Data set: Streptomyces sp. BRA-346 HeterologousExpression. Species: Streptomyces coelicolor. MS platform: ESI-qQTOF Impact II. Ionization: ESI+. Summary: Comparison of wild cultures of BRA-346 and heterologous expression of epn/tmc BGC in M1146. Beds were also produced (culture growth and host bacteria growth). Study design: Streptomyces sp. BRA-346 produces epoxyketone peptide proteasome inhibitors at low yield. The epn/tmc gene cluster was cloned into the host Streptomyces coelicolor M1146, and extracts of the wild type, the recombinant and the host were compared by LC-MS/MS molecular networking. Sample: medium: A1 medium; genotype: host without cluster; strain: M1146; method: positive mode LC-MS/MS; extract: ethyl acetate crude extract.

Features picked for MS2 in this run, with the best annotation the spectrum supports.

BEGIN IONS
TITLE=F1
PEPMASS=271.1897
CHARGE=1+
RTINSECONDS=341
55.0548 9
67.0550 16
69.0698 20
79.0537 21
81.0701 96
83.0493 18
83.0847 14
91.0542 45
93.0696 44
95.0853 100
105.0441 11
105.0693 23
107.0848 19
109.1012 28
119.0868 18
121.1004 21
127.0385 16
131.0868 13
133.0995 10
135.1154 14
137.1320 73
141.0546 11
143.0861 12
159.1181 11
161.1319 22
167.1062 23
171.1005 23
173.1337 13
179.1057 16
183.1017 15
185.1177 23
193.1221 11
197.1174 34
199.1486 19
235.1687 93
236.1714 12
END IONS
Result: Ion formula C15H27O4+; adduct and structure open.
Annotated peaks: 55.0548 C4H7+ | 67.0550 C5H7+ | 69.0698 C5H9+ | 79.0537 C6H7+ | 81.0701 C6H9+ | 83.0493 C5H7O+ | 83.0847 C6H11+ | 91.0542 C7H7+ | 93.0696 C7H9+ | 95.0853 C7H11+ | 105.0693 C8H9+ | 107.0848 C8H11+ | 109.1012 C8H13+ | 121.1004 C9H13+ | 127.0385 C6H7O3+ | 137.1320 C10H17+ | 141.0546 C7H9O3+ | 143.0861 C11H11+ | 161.1319 C12H17+ | 167.1062 C10H15O2+ | 183.1017 C10H15O3+ | 185.1177 C10H17O3+ | 193.1221 C12H17O2+ | 197.1174 C11H17O3+ | 199.1486 C15H19+ | 235.1687 C15H23O2+

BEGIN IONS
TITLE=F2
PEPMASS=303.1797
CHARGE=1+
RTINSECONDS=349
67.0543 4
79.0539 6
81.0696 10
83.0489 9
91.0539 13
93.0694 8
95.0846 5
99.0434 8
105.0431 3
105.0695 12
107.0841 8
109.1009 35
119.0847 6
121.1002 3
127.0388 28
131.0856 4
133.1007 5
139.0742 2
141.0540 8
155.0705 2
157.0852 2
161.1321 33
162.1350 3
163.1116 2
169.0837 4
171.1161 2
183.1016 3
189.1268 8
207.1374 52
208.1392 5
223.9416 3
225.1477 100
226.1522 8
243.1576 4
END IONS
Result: C15H27O6+; most likely C15H26O6 as [M+H]+. No structure assigned.
Annotated peaks: 67.0543 C5H7+ | 79.0539 C6H7+ | 81.0696 C6H9+ | 83.0489 C5H7O+ | 91.0539 C7H7+ | 93.0694 C7H9+ | 95.0846 C7H11+ | 99.0434 C5H7O2+ | 105.0695 C8H9+ | 109.1009 C8H13+ | 119.0847 C9H11+ | 127.0388 C6H7O3+ | 133.1007 C10H13+ | 141.0540 C7H9O3+ | 161.1321 C12H17+ | 189.1268 C13H17O+ | 207.1374 C13H19O2+ | 225.1477 C13H21O3+

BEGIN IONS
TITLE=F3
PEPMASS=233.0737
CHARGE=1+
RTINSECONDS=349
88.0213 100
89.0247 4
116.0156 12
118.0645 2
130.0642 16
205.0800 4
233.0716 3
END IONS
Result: C12H13N2OS+; most likely C12H12N2OS as [M+H]+. No structure assigned.
Annotated peaks: 88.0213 C3H6NS+ | 116.0156 C4H6NOS+ | 130.0642 C9H8N+ | 205.0800 C11H13N2S+ | 233.0716 C12H13N2OS+ precursor
Candidates for C12H12N2OS [M+H]+, with the chance of each: 0.08 O=C1NCCSC1c1c[nH]c2ccccc12 (in silico) | 0.05 O=C1SCCNC1c1c[nH]c2ccccc12 (in silico) | 0.04 O=CN1CCSC1c1c[nH]c2ccccc12 (in silico) | 0.83 not listed

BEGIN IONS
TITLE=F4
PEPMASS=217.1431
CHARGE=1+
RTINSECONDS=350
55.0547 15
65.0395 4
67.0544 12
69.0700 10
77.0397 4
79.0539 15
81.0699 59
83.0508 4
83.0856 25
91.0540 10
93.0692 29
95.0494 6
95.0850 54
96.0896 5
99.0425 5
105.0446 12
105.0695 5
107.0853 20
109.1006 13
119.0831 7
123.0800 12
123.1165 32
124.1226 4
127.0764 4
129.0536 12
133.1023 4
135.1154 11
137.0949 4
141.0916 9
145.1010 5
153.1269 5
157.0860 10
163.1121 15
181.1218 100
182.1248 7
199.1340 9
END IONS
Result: C11H21O4+; most likely C11H20O4 as [M+H]+. No structure assigned.
Annotated peaks: 55.0547 C4H7+ | 65.0395 C5H5+ | 67.0544 C5H7+ | 69.0700 C5H9+ | 79.0539 C6H7+ | 81.0699 C6H9+ | 83.0856 C6H11+ | 91.0540 C7H7+ | 93.0692 C7H9+ | 95.0494 C6H7O+ | 95.0850 C7H11+ | 105.0695 C8H9+ | 107.0853 C8H11+ | 109.1006 C8H13+ | 123.0800 C8H11O+ | 123.1165 C9H15+ | 141.0916 C8H13O2+ | 145.1010 C11H13+ | 153.1269 C10H17O+ | 157.0860 C8H13O3+ | 163.1121 C11H15O+ | 181.1218 C11H17O2+

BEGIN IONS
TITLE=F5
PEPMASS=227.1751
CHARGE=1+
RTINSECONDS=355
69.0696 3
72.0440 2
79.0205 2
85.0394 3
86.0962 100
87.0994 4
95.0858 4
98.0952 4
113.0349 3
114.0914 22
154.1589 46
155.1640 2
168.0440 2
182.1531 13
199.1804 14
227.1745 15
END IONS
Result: Ion formula C12H23N2O2+; adduct and structure open. Class: Carboxylic acids and derivatives.
Annotated peaks: 86.0962 C5H12N+ | 114.0914 C6H12NO+ | 154.1589 C10H20N+ | 182.1531 C11H20NO+ | 199.1804 C11H23N2O+ | 227.1745 C12H23N2O2+ precursor

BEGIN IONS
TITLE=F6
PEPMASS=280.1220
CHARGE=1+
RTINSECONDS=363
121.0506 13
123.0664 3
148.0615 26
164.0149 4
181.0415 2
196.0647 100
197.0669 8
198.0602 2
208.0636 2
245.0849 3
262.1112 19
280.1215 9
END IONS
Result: C12H18N5OS+; most likely C12H17N5OS as [M+H]+. No structure assigned. Class: Imidazopyrimidines.
Annotated peaks: 121.0506 C5H5N4+ | 148.0615 C6H6N5+ | 196.0647 C7H10N5S+ | 262.1112 C12H16N5S+ | 280.1215 C12H18N5OS+ precursor

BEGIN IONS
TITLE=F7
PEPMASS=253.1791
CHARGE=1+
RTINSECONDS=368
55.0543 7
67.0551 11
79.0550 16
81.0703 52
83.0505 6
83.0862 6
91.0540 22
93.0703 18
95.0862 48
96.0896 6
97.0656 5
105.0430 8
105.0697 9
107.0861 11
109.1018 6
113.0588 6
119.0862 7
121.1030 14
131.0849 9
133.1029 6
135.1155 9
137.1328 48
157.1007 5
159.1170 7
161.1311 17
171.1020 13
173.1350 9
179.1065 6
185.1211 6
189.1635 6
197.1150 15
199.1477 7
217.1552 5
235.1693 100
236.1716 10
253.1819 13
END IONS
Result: Ion formula C15H25O3+; adduct and structure open.
Annotated peaks: 55.0543 C4H7+ | 67.0551 C5H7+ | 79.0550 C6H7+ | 81.0703 C6H9+ | 83.0862 C6H11+ | 91.0540 C7H7+ | 93.0703 C7H9+ | 95.0862 C7H11+ | 97.0656 C6H9O+ | 105.0697 C8H9+ | 107.0861 C8H11+ | 109.1018 C8H13+ | 113.0588 C6H9O2+ | 119.0862 C9H11+ | 131.0849 C10H11+ | 137.1328 C10H17+ | 157.1007 C12H13+ | 159.1170 C12H15+ | 171.1020 C9H15O3+ | 179.1065 C11H15O2+ | 189.1635 C14H21+ | 199.1477 C15H19+ | 235.1693 C15H23O2+ | 253.1819 C15H25O3+ precursor

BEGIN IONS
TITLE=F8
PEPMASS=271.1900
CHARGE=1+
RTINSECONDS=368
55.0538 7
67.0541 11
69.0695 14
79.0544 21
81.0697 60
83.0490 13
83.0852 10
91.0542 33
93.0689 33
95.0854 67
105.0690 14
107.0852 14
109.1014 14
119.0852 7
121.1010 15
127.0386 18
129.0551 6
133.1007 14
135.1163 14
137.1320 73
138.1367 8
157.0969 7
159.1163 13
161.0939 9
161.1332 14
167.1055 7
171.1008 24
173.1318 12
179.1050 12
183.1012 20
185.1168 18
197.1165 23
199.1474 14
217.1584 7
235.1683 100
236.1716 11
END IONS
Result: C15H27O4+; most likely C15H26O4 as [M+H]+. No structure assigned.
Annotated peaks: 55.0538 C4H7+ | 67.0541 C5H7+ | 69.0695 C5H9+ | 79.0544 C6H7+ | 81.0697 C6H9+ | 83.0490 C5H7O+ | 83.0852 C6H11+ | 91.0542 C7H7+ | 93.0689 C7H9+ | 95.0854 C7H11+ | 105.0690 C8H9+ | 107.0852 C8H11+ | 109.1014 C8H13+ | 119.0852 C9H11+ | 121.1010 C9H13+ | 127.0386 C6H7O3+ | 129.0551 C6H9O3+ | 133.1007 C10H13+ | 135.1163 C10H15+ | 137.1320 C10H17+ | 159.1163 C12H15+ | 161.1332 C12H17+ | 171.1008 C9H15O3+ | 173.1318 C13H17+ | 183.1012 C10H15O3+ | 185.1168 C10H17O3+ | 197.1165 C11H17O3+ | 199.1474 C15H19+ | 217.1584 C15H21O+ | 235.1683 C15H23O2+
